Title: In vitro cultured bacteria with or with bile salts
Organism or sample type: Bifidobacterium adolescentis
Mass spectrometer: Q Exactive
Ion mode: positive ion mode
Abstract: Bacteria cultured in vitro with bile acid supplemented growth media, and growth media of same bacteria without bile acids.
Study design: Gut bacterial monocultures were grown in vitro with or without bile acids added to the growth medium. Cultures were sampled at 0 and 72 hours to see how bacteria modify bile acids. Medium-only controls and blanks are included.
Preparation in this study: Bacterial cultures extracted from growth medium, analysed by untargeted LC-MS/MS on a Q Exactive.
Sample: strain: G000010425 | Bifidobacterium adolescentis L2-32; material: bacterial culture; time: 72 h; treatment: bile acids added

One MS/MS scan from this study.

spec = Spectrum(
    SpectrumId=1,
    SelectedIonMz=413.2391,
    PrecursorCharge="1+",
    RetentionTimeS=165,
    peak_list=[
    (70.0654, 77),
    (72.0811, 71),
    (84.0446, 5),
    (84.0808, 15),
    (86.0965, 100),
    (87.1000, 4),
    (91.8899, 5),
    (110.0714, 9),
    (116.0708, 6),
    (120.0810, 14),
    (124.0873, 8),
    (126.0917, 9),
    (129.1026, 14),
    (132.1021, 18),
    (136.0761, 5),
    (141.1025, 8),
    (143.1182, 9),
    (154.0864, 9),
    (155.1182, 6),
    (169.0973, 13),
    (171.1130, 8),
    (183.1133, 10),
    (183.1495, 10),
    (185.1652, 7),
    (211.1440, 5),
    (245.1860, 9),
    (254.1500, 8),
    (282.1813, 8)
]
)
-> C19H33N4O6+; most likely C19H32N4O6 as [M+H]+. No structure assigned. Estimated probability 0.94.
Peak formulas, by exact mass: m/z 70.0654 C4H8N+; m/z 72.0811 C4H10N+; m/z 84.0446 C4H6NO+; m/z 84.0808 C5H10N+; m/z 86.0965 C5H12N+; m/z 110.0714 C5H8N3+; m/z 116.0708 C5H10NO2+; m/z 120.0810 C8H10N+; m/z 124.0873 C6H10N3+; m/z 126.0917 C7H12NO+; m/z 129.1026 C6H13N2O+; m/z 132.1021 C6H14NO2+; m/z 136.0761 C8H10NO+; m/z 141.1025 C7H13N2O+; m/z 143.1182 C7H15N2O+; m/z 154.0864 C8H12NO2+; m/z 155.1182 C8H15N2O+; m/z 169.0973 C8H13N2O2+; m/z 171.1130 C8H15N2O2+; m/z 183.1133 C9H15N2O2+; m/z 183.1495 C10H19N2O+; m/z 185.1652 C10H21N2O+; m/z 211.1440 C11H19N2O2+; m/z 245.1860 C12H25N2O3+; m/z 254.1500 C12H20N3O3+; m/z 282.1813 C14H24N3O3+
